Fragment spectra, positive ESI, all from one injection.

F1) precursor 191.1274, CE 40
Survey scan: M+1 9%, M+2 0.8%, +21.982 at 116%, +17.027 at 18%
{"peaks": [[73.065,100,"C4H9O+"],[101.060,33,"C5H9O2+"]]}
Call: Likely formula C9H18O4 ([M+H]+, ion C9H19O4+). RT 9.4 min.
Structure candidates for C9H18O4 [M+H]+, most likely first: 0.43 1-(1-methoxypropan-2-yloxy)propan-2-yl acetate, COCC(C)OCC(C)OC(C)=O; 0.06 2-(1-methoxypropan-2-yloxy)propyl acetate, COCC(C)OC(C)COC(C)=O; 0.04 2-(2-methoxypropoxy)propyl acetate, COC(C)COC(C)COC(C)=O; 0.47 something else

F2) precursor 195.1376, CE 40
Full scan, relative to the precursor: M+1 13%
{"peaks": [[55.055,7,"C4H7+"],[57.070,15,"C4H9+"],[67.054,13,"C5H7+"],[69.070,12,"C5H9+"],[72.937,7],[79.054,100,"C6H7+"],[81.070,12,"C6H9+"],[83.049,26,"C5H7O+"],[91.054,16,"C7H7+"],[93.070,77,"C7H9+"],[95.049,11,"C6H7O+"],[97.065,14,"C6H9O+"],[107.049,7,"C7H7O+"],[107.085,30,"C8H11+"],[113.963,5],[125.060,13,"C7H9O2+"],[131.974,5],[133.101,6,"C10H13+"],[135.117,52,"C10H15+"],[139.076,7,"C8H11O2+"],[149.132,6,"C11H17+"]]}
Call: Ion formula C12H19O2+; adduct and structure open. RT 10.1 min.

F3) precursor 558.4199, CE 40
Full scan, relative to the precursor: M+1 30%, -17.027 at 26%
{"peaks": [[59.049,100,"C3H7O+"],[117.091,15,"C6H13O2+"],[175.133,6,"C9H19O3+"]]}
Call: PPG (9), CC(O)COC(C)COC(C)COC(C)COC(C)COC(C)COC(C)COC(C)COC(C)CO; C27H56O10, [M+NH4]+. No standard was run. Likely class: Organooxygen compounds. RT 10.8 min.
Structure candidates for C27H56O10 [M+NH4]+, most likely first: 0.97 PPG (9), CC(O)COC(C)COC(C)COC(C)COC(C)COC(C)COC(C)COC(C)COC(C)CO; 0.03 something else

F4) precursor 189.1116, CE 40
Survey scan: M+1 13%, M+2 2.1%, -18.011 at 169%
{"peaks": [[55.018,10,"C3H3O+"],[55.055,100,"C4H7+"],[56.925,5],[67.054,6,"C5H7+"],[81.070,8,"C6H9+"],[83.085,51,"C6H11+"],[88.953,7],[97.101,52,"C7H13+"],[107.086,10,"C8H11+"],[116.848,7],[125.096,41,"C8H13O+"],[143.073,44],[148.978,7],[156.082,10],[166.987,8],[189.112,15,"C9H17O4+ precursor"]]}
Call: Likely formula C9H16O4 ([M+H]+, ion C9H17O4+). RT 9.2 min.
Structure candidates for C9H16O4 [M+H]+, most likely first: 0.15 Azelaic acid, O=C(O)CCCCCCCC(=O)O; 0.85 something else

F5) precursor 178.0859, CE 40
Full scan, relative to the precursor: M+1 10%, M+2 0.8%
{"peaks": [[132.081,100,"C9H10N+"],[133.084,4],[178.086,5,"C10H12NO2+ precursor"]]}
Call: Likely formula C10H11NO2 ([M+H]+, ion C10H12NO2+). RT 9.1 min.
Structure candidates for C10H11NO2 [M+H]+, most likely first: 0.44 1,2,3,4-tetrahydroquinoline-2-carboxylic acid, O=C(O)C1CCc2ccccc2N1; 0.04 1,2,3,4-tetrahydroquinolin-2-yl formate, O=COC1CCc2ccccc2N1; 0.52 something else

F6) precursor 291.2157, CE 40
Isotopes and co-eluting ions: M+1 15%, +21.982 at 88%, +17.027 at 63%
{"peaks": [[52.932,12],[57.034,100,"C3H5O+"],[59.049,18,"C3H7O+"],[110.112,14]]}
Call: Ion formula C15H31O5+; adduct and structure open. RT 10.4 min.

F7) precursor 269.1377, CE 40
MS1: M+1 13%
{"peaks": [[107.086,11,"C8H11+"],[121.101,5,"C9H13+"],[123.080,5,"C8H11O+"],[131.085,5,"C10H11+"],[145.101,11,"C11H13+"],[149.096,70,"C10H13O+"],[191.106,6,"C12H15O2+"],[209.117,100,"C12H17O3+"],[251.127,13,"C14H19O4+"]]}
Call: Ion formula C14H21O5+; adduct and structure open. RT 10.9 min.

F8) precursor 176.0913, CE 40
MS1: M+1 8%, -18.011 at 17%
{"peaks": [[69.070,43,"C5H9+"],[86.097,100,"C5H12N+"],[112.076,36,"C6H10NO+"],[130.086,59,"C6H12NO2+"]]}
Call: Likely formula C7H13NO4 ([M+H]+, ion C7H14NO4+). Likely class: Carboxylic acids and derivatives. RT 10.9 min.

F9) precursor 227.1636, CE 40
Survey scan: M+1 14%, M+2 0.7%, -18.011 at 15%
{"peaks": [[57.070,33,"C4H9+"],[69.070,6,"C5H9+"],[84.960,11],[118.967,6],[119.975,7],[125.096,8,"C8H13O+"],[153.091,16,"C9H13O2+"],[209.154,100,"C13H21O2+"],[210.156,9]]}
Call: Likely formula C13H22O3 ([M+H]+, ion C13H23O3+). RT 10.6 min.

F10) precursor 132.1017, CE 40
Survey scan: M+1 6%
{"peaks": [[69.070,12,"C5H9+"],[86.096,100,"C5H12N+"],[88.004,25],[89.002,13],[97.010,31],[98.007,19],[115.964,10],[117.959,4]]}
Call: Likely formula C6H13NO2 ([M+H]+, ion C6H14NO2+). Likely class: Carboxylic acids and derivatives. RT 10.9 min.
Structure candidates for C6H13NO2 [M+H]+, most likely first: 0.10 Leucine, CC(C)CC(N)C(=O)O; 0.06 Isoleucine, CCC(C)C(N)C(=O)O; 0.04 Norleucine, CCCCC(N)C(=O)O; 0.80 something else

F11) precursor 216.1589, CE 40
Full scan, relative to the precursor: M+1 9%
{"peaks": [[57.070,39,"C4H9+"],[81.002,5],[86.096,100,"C5H12N+"],[88.099,5],[107.126,5],[132.102,30,"C6H14NO2+"],[151.939,7],[178.109,6]]}
Call: Likely formula C11H21NO3 ([M+H]+, ion C11H22NO3+). Likely class: Carboxylic acids and derivatives. RT 9.9 min.

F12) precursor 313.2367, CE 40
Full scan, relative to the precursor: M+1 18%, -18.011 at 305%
{"peaks": [[55.055,76,"C4H7+"],[57.070,25,"C4H9+"],[67.055,82,"C5H7+"],[69.070,56,"C5H9+"],[71.049,13,"C4H7O+"],[71.086,61,"C5H11+"],[79.054,46,"C6H7+"],[81.070,72,"C6H9+"],[83.049,27,"C5H7O+"],[83.086,17,"C6H11+"],[85.101,20,"C6H13+"],[91.054,24,"C7H7+"],[93.070,55,"C7H9+"],[95.086,68,"C7H11+"],[97.101,28,"C7H13+"],[99.080,26,"C6H11O+"],[105.070,16,"C8H9+"],[113.096,27,"C7H13O+"],[121.101,63,"C9H13+"],[134.029,13],[135.116,17,"C10H15+"],[141.128,33,"C9H17O+"],[165.130,14],[192.909,15],[203.128,16],[277.216,21,"C18H29O2+"],[288.064,13],[295.227,100,"C18H31O3+"]]}
Call: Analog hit: FA 18:3;O | [M+H]+ | delta +18.0106 | +H2O. (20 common, 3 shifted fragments) That gives C18H33O4+. Treat the relationship as a lead only. RT 11.0 min.

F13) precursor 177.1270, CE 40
{"peaks": [[55.935,20],[56.965,7],[59.049,100,"C3H7O+"],[91.054,7,"C7H7+"],[128.951,5],[131.085,26,"C10H11+"],[132.081,46],[146.961,5],[153.955,5],[159.117,14,"C12H15+"],[177.128,45,"C12H17O+ precursor"]]}
Call: Ion formula C12H17O+; adduct and structure open. RT 9.2 min.

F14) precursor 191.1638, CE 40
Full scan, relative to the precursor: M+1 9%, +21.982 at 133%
{"peaks": [[57.070,19,"C4H9+"],[59.049,100,"C3H7O+"],[128.019,6]]}
Call: Likely formula C10H22O3 ([M+H]+, ion C10H23O3+). Likely class: Organooxygen compounds. RT 10.2 min.
Structure candidates for C10H22O3 [M+H]+, most likely first: 0.22 1-(1-butoxypropan-2-yloxy)propan-2-ol, CCCCOCC(C)OCC(C)O; 0.06 2-(2-butoxypropoxy)propan-1-ol, CCCCOC(C)COC(C)CO; 0.04 3-(3-butoxypropoxy)propan-1-ol, CCCCOCCCOCCCO (in silico); 0.68 something else

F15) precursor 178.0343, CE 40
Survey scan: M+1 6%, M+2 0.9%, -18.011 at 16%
{"peaks": [[70.029,5,"C3H4NO+"],[71.013,6,"C3H3O2+"],[74.024,100,"C2H4NO2+"],[88.039,81,"C3H6NO2+"],[116.034,10,"C4H6NO3+"],[132.029,5,"C4H6NO4+"],[134.044,9,"C4H8NO4+"]]}
Call: Ion formula C5H8NO6+; adduct and structure open. Likely class: Carboxylic acids and derivatives. RT 8.5 min.

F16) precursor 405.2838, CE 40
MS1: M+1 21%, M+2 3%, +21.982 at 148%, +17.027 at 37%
{"peaks": [[55.055,32,"C4H7+"],[57.034,10,"C3H5O+"],[67.054,39,"C5H7+"],[69.070,53,"C5H9+"],[71.086,13,"C5H11+"],[79.054,34,"C6H7+"],[81.070,60,"C6H9+"],[85.101,9,"C6H13+"],[91.054,15,"C7H7+"],[93.070,48,"C7H9+"],[95.049,35,"C6H7O+"],[95.086,59,"C7H11+"],[97.065,12,"C6H9O+"],[97.098,9],[107.085,23,"C8H11+"],[121.101,21,"C9H13+"],[139.111,17,"C9H15O+"],[141.127,14,"C9H17O+"],[165.127,12,"C11H17O+"],[191.076,9],[241.141,10],[277.217,100,"C18H29O2+"],[278.219,17],[287.116,9],[295.227,43,"C18H31O3+"],[369.261,12]]}
Call: Likely formula C21H40O7 ([M+H]+, ion C21H41O7+). Likely class: Fatty Acyls. RT 10.5 min.

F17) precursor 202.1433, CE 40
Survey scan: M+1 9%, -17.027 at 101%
{"peaks": [[57.070,26,"C4H9+"],[72.081,100,"C4H10N+"],[84.959,26],[174.091,58]]}
Call: Ion formula C10H20NO3+; adduct and structure open. Likely class: Carboxylic acids and derivatives. RT 9.2 min.

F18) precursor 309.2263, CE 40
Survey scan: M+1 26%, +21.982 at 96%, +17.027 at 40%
{"peaks": [[59.049,100,"C3H7O+"],[117.091,5,"C6H13O2+"],[267.948,4]]}
Call: Likely formula C15H32O6 ([M+H]+, ion C15H33O6+). Likely class: Organooxygen compounds. RT 9.0 min.
Structure candidates for C15H32O6 [M+H]+, most likely first: 0.28 PPG (5), CC(O)COC(C)COC(C)COC(C)COC(C)CO; 0.08 CC(O)COCC(C)OC(C)COCC(C)OC(C)CO; 0.04 CC(O)COC(C)COCC(C)OCC(C)OCC(C)O; 0.03 OCCCOCCCOCCCOCCCOCCCO; 0.57 something else

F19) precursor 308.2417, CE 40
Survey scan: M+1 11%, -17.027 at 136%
{"peaks": [[57.034,100,"C3H5O+"],[59.049,12,"C3H7O+"],[99.081,10,"C6H11O+"],[157.121,14,"C9H17O2+"]]}
Call: Likely formula C15H30O5 ([M+NH4]+, ion C15H34NO5+). RT 10.4 min.
Structure candidates for C15H30O5 [M+NH4]+, most likely first: 0.44 C=CCOCC(C)OCC(C)OCC(C)OCC(C)O; 0.09 2-[2-[2-(2-prop-2-enoxypropoxy)propoxy]propoxy]propan-1-ol, C=CCOC(C)COC(C)COC(C)COC(C)CO; 0.03 CC1COC(C)COC(C)COC(C)COC(C)CO1 (in silico); 0.44 something else

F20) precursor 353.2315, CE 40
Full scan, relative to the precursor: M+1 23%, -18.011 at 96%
{"peaks": [[59.049,11,"C3H7O+"],[67.054,21,"C5H7+"],[71.086,100,"C5H11+"],[79.054,17,"C6H7+"],[81.070,16,"C6H9+"],[91.054,54,"C7H7+"],[92.083,13],[93.070,17,"C7H9+"],[95.049,13,"C6H7O+"],[99.080,49,"C6H11O+"],[105.070,55,"C8H9+"],[107.049,15,"C7H7O+"],[117.070,47,"C9H9+"],[129.070,15,"C10H9+"],[131.085,19,"C10H11+"],[133.101,13,"C10H13+"],[135.080,14,"C9H11O+"],[143.085,22,"C11H11+"],[148.087,15],[157.102,20,"C12H13+"],[161.096,20,"C11H13O+"],[183.118,15,"C14H15+"],[185.096,12,"C13H13O+"],[230.142,13],[291.194,16],[299.202,11],[317.212,24,"C20H29O3+"],[335.223,17]]}
Call: Ion formula C20H33O5+; adduct and structure open. RT 10.8 min.

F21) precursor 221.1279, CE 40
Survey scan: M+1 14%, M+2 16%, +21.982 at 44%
{"peaks": [[82.066,4,"C5H8N+"],[82.897,5],[84.959,4],[122.083,5],[123.092,9,"C7H11N2+"],[137.072,8,"C7H9N2O+"],[141.066,19,"C6H9N2O2+"],[150.078,10,"C8H10N2O+•"],[151.087,91,"C8H11N2O+"],[179.082,77,"C9H11N2O2+"],[193.133,63,"C11H17N2O+"],[194.136,6],[221.128,100,"C12H17N2O2+ precursor"]]}
Call: Likely formula C12H16N2O2 ([M+H]+, ion C12H17N2O2+). RT 9.2 min.
Structure candidates for C12H16N2O2 [M+H]+, most likely first: 0.07 Cc1c(C)n2c(C(C)C)c(C)c(=O)n2c1=O; 0.05 CC1=C(C)C2=NC(=O)C(C)(C(C)C)N2C1=O; 0.04 CC=CC=c1[nH]c(=O)c(=CC(C)C)[nH]c1=O; 0.03 CC(C)Cc1ncc2n(c1=O)C(C=O)CC2 (in silico); 0.81 something else

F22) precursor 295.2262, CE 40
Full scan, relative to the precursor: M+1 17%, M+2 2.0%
{"peaks": [[55.055,44,"C4H7+"],[57.070,7,"C4H9+"],[67.054,53,"C5H7+"],[69.070,36,"C5H9+"],[71.086,39,"C5H11+"],[79.054,42,"C6H7+"],[81.034,20,"C5H5O+"],[81.070,44,"C6H9+"],[83.049,15,"C5H7O+"],[83.085,9,"C6H11+"],[91.054,21,"C7H7+"],[92.084,5],[93.070,36,"C7H9+"],[95.049,34,"C6H7O+"],[95.085,41,"C7H11+"],[97.065,5,"C6H9O+"],[99.080,17,"C6H11O+"],[104.107,9],[105.070,15,"C8H9+"],[107.085,6,"C8H11+"],[109.101,17,"C8H13+"],[119.085,9,"C9H11+"],[121.101,7,"C9H13+"],[137.096,9,"C9H13O+"],[151.112,20,"C10H15O+"],[277.216,47,"C18H29O2+"],[278.221,7],[295.227,100,"C18H31O3+ precursor"]]}
Call: Ion formula C18H31O3+; adduct and structure open. RT 11.0 min.

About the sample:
Species: Canis lupus familiaris
Acquired on: Thermo Q Exactive Orbitrap
Material: serum
This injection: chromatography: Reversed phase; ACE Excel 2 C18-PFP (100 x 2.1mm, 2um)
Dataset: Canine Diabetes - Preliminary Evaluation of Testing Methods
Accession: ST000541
